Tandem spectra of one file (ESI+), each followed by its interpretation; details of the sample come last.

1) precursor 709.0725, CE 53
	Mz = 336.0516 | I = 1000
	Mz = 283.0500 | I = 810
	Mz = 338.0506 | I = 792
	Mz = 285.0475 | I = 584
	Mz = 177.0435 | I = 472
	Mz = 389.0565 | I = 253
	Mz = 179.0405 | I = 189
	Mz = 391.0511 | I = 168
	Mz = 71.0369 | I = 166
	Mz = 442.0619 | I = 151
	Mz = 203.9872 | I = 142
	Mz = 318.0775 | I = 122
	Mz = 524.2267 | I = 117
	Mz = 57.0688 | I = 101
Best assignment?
No annotation. RT = 566 s

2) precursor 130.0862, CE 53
	Mz = 84.0809 | I = 1000 | assignment = C5H10N+
	Mz = 130.0864 | I = 223 | assignment = precursor
	Mz = 88.0394 | I = 177 | assignment = C3H6NO2+
	Mz = 71.0129 | I = 114 | assignment = C3H3O2+
	Mz = 56.0499 | I = 86 | assignment = C3H6N+
	Mz = 70.0653 | I = 43 | assignment = C4H8N+
	Mz = 57.0703 | I = 35
What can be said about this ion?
Ion C6H12NO2+, likely [M+H]+ of C6H11NO2; structure open. Likely class: Carboxylic acids and derivatives. RT = 598 s.
Structure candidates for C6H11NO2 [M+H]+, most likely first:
  Pipecolic acid, O=C(O)C1CCCCN1, p=34%
  2-iminohexanoic acid, CCCCC(=N)C(=O)O, p=4%
  not listed, p=62%

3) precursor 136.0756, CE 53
	Mz = 91.0543 | I = 1000 | assignment = C7H7+
	Mz = 136.0760 | I = 291 | assignment = precursor
	Mz = 119.0493 | I = 255 | assignment = C8H7O+
	Mz = 65.0388 | I = 142 | assignment = C5H5+
	Mz = 107.0492 | I = 130 | assignment = C7H7O+
	Mz = 119.0366 | I = 37
Which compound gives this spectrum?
The ion is C8H10NO+. Likely class: Phenols. Possibly formed in the source. RT = 592 s

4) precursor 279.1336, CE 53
	Mz = 70.0653 | I = 1000 | assignment = C4H8N+
	Mz = 279.1339 | I = 215 | assignment = precursor
Identity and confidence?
Ion C14H19N2O4+, likely [M+H]+ of C14H18N2O4; structure open. Likely class: Carboxylic acids and derivatives. RT = 585 s.
Structure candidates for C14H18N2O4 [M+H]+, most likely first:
  prolyltyrosine, O=C(O)C(Cc1ccc(O)cc1)NC(=O)C1CCCN1, p=46%
  not listed, p=54%

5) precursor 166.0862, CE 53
	Mz = 120.0809 | I = 1000 | assignment = C8H10N+ phenylalanine immonium
	Mz = 103.0543 | I = 381 | assignment = C8H7+
	Mz = 95.0492 | I = 90 | assignment = C6H7O+
	Mz = 91.0542 | I = 66 | assignment = C7H7+ benzyl/tropylium
	Mz = 79.0543 | I = 43 | assignment = C6H7+
	Mz = 166.0867 | I = 38 | assignment = precursor
	Mz = 93.0699 | I = 36 | assignment = C7H9+
	Mz = 77.0914 | I = 36
	Mz = 105.0451 | I = 30
Annotation?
[M+H]+ of Phenylalanine (C9H11NO2); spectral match. NC(Cc1ccccc1)C(=O)O No standard was run, so an isomer is possible. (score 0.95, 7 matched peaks). RT = 585 s

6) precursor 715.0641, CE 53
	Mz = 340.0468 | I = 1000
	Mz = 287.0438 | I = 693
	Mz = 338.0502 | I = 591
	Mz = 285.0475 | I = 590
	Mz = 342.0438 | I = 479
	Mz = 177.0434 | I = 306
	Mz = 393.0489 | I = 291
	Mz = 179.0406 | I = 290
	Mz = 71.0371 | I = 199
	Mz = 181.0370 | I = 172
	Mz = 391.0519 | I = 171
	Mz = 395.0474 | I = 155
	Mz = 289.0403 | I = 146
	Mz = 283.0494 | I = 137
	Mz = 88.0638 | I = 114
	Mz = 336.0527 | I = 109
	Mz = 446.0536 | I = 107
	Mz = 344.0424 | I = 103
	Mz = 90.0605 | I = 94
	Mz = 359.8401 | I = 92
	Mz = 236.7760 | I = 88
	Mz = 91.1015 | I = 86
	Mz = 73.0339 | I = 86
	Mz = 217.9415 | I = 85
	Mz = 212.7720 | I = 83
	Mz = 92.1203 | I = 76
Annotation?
Not annotated. RT = 563 s

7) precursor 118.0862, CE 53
	Mz = 72.0809 | I = 1000 | assignment = C4H10N+
	Mz = 102.0914 | I = 906
	Mz = 103.0544 | I = 620
	Mz = 52.0186 | I = 603 | assignment = C3H2N+
	Mz = 58.0654 | I = 279 | assignment = C3H8N+
	Mz = 79.0290 | I = 244
	Mz = 55.0545 | I = 224 | assignment = C4H7+
	Mz = 74.0875 | I = 207
	Mz = 56.0498 | I = 191 | assignment = C3H6N+
	Mz = 59.0733 | I = 189
	Mz = 95.0491 | I = 187
	Mz = 74.0601 | I = 181 | assignment = C3H8NO+
	Mz = 92.0010 | I = 138
	Mz = 56.0579 | I = 93
	Mz = 86.9553 | I = 85
Best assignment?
The ion is C5H12NO2+. RT = 573 s

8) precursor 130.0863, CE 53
	Mz = 88.0393 | I = 1000 | assignment = C3H6NO2+
	Mz = 71.0129 | I = 679 | assignment = C3H3O2+
	Mz = 84.0808 | I = 318 | assignment = C5H10N+
	Mz = 57.0702 | I = 150 | assignment = C4H9+
	Mz = 74.0965 | I = 130 | assignment = C4H12N+
	Mz = 70.0652 | I = 123 | assignment = C4H8N+
	Mz = 130.0865 | I = 110 | assignment = precursor
	Mz = 84.0444 | I = 87 | assignment = C4H6NO+
	Mz = 86.0604 | I = 86 | assignment = C4H8NO+
	Mz = 72.0167 | I = 59
	Mz = 65.9117 | I = 57
Best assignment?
Ion C6H12NO2+, likely [M+H]+ of C6H11NO2; structure open. RT = 569 s.
Structure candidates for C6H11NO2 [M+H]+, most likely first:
  CC(C)NC(=O)C=CO (in silico), p=9%
  3-propoxyprop-2-enamide, CCCOC=CC(N)=O, p=3%
  3-hydroxy-N-propylprop-2-enamide, CCCNC(=O)C=CO, p=3%
  not listed, p=85%

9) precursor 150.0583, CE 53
	Mz = 56.0499 | I = 1000 | assignment = C3H6N+
	Mz = 61.0110 | I = 959 | assignment = C2H5S+
	Mz = 104.0529 | I = 646 | assignment = C4H10NS+
	Mz = 133.0319 | I = 387 | assignment = C5H9O2S+
	Mz = 102.0551 | I = 195 | assignment = C4H8NO2+
	Mz = 74.0237 | I = 93 | assignment = C2H4NO2+
	Mz = 150.0585 | I = 93 | assignment = precursor
	Mz = 87.0263 | I = 92 | assignment = C4H7S+
	Mz = 74.0601 | I = 44 | assignment = C3H8NO+
What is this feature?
[M+H]+, C5H11NO2S, CSCCC(N)C(=O)O, Methionine [level 2]. (Carboxylic acids and derivatives). RT = 565 s

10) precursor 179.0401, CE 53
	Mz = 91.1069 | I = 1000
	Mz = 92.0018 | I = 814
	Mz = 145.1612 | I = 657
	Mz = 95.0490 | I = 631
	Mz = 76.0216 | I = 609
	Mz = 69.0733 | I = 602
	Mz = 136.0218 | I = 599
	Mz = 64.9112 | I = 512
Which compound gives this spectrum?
Unknown. RT = 556 s

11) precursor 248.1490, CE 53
	Mz = 85.0285 | I = 1000 | assignment = C4H5O2+
	Mz = 86.0318 | I = 542
	Mz = 60.0810 | I = 93 | assignment = C3H10N+
	Mz = 103.0392 | I = 91 | assignment = C4H7O3+
	Mz = 104.0423 | I = 63
	Mz = 57.0338 | I = 51 | assignment = C3H5O+
	Mz = 190.0796 | I = 45
What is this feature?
CAR 4:0;O, C11H21NO5, [M+H]+; acylcarnitine by its class-specific fragments. Only the carbons, unsaturation and extra oxygens of the chain are known. RT = 582 s

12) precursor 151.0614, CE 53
	Mz = 151.0616 | I = 1000 | assignment = precursor
	Mz = 110.0349 | I = 128 | assignment = C4H4N3O+
	Mz = 94.0400 | I = 67 | assignment = C4H4N3+
	Mz = 133.0510 | I = 57 | assignment = C6H5N4+
	Mz = 55.0294 | I = 52 | assignment = C2H3N2+
	Mz = 82.0400 | I = 46 | assignment = C3H4N3+
	Mz = 106.0399 | I = 37 | assignment = C5H4N3+
	Mz = 124.0507 | I = 33 | assignment = C5H6N3O+
	Mz = 69.0449 | I = 26 | assignment = C3H5N2+
	Mz = 108.0554 | I = 26 | assignment = C5H6N3+
	Mz = 92.0047 | I = 21
	Mz = 67.0292 | I = 20 | assignment = C3H3N2+
	Mz = 110.0200 | I = 17
	Mz = 105.0564 | I = 15
	Mz = 96.0556 | I = 15 | assignment = C4H6N3+
	Mz = 81.0448 | I = 14 | assignment = C4H5N2+
	Mz = 57.0530 | I = 14
	Mz = 56.0499 | I = 14 | assignment = C3H6N+
	Mz = 112.0508 | I = 13 | assignment = C4H6N3O+
	Mz = 61.0110 | I = 11
	Mz = 128.0463 | I = 11
	Mz = 133.9212 | I = 11
What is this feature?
The ion is C6H7N4O+. Likely class: Imidazopyrimidines. RT = 592 s

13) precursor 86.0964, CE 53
	Mz = 86.0965 | I = 1000 | assignment = precursor
	Mz = 69.0701 | I = 425 | assignment = C5H9+
	Mz = 58.0655 | I = 376 | assignment = C3H8N+
	Mz = 74.0552 | I = 255
	Mz = 63.0157 | I = 240
	Mz = 66.9580 | I = 227
Best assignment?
The ion is C5H12N+. Possibly formed in the source. RT = 566 s

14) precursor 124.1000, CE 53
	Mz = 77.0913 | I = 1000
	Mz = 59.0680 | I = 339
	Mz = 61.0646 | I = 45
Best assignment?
Unassigned. RT = 572 s

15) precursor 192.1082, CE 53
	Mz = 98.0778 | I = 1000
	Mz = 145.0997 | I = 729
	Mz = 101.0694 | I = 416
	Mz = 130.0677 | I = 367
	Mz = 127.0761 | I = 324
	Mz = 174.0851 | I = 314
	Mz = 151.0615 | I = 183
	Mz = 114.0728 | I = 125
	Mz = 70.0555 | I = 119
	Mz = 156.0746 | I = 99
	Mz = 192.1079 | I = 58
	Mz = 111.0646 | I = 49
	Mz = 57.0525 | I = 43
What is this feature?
No annotation. RT = 592 s

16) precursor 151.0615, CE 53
	Mz = 151.0616 | I = 1000 | assignment = precursor
	Mz = 110.0352 | I = 135 | assignment = C4H4N3O+
	Mz = 92.0031 | I = 72
	Mz = 133.0509 | I = 53 | assignment = C6H5N4+
	Mz = 55.0293 | I = 52 | assignment = C2H3N2+
	Mz = 94.0400 | I = 44 | assignment = C4H4N3+
	Mz = 82.0399 | I = 39 | assignment = C3H4N3+
	Mz = 87.0041 | I = 36
	Mz = 124.0507 | I = 29 | assignment = C5H6N3O+
	Mz = 113.9636 | I = 27
	Mz = 69.0450 | I = 25 | assignment = C3H5N2+
	Mz = 106.0404 | I = 24 | assignment = C5H4N3+
	Mz = 57.0532 | I = 24
	Mz = 110.0202 | I = 20
	Mz = 61.0109 | I = 20
	Mz = 81.0447 | I = 20 | assignment = C4H5N2+
	Mz = 108.0559 | I = 18 | assignment = C5H6N3+
	Mz = 56.0497 | I = 18 | assignment = C3H6N+
	Mz = 79.0292 | I = 17 | assignment = C4H3N2+
	Mz = 105.0568 | I = 15
	Mz = 67.0292 | I = 15 | assignment = C3H3N2+
	Mz = 72.0630 | I = 10
	Mz = 60.9463 | I = 9
Annotation?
The ion is C6H7N4O+. Likely class: Imidazopyrimidines. RT = 569 s

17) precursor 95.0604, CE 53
	Mz = 54.0343 | I = 1000 | assignment = C3H4N+
Identity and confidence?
The ion is C5H7N2+. Possibly formed in the source. RT = 572 s

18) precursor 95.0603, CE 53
	Mz = 54.0343 | I = 1000 | assignment = C3H4N+
Which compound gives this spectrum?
The ion is C5H7N2+. RT = 594 s

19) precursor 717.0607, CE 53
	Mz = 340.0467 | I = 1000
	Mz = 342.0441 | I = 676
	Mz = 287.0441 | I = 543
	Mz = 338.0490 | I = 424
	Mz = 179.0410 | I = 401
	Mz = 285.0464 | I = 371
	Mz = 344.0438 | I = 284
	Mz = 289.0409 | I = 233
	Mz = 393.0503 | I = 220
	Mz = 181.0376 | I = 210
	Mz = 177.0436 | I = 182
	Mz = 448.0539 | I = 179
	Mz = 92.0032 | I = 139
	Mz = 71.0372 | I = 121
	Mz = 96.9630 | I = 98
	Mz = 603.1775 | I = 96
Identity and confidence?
Not annotated. RT = 569 s

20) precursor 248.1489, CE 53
	Mz = 85.0285 | I = 1000 | assignment = C4H5O2+
	Mz = 248.1491 | I = 495 | assignment = precursor
	Mz = 103.0391 | I = 96 | assignment = C4H7O3+
	Mz = 60.0811 | I = 56 | assignment = C3H10N+
	Mz = 84.0810 | I = 31
	Mz = 189.0761 | I = 30 | assignment = C8H13O5+
Which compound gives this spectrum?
C11H21NO5, seen as [M+H]+: CAR 4:0;O. Only the carbons, unsaturation and extra oxygens of the chain are known. Class: acylcarnitine. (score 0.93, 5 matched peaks). RT = 569 s

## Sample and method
Sample origin: Mus musculus
Instrument: Thermo Q Exactive Orbitrap
Sample metadata: time: 4 h after injection; material: duodenum intestinal content; treatment: vehicle (saline); chromatography: HILIC; Merck SeQuant ZIC-HILIC (150 x 2.1 mm, 5 µm); treatment group: Vehicle; sample source: Intestinal content
Study: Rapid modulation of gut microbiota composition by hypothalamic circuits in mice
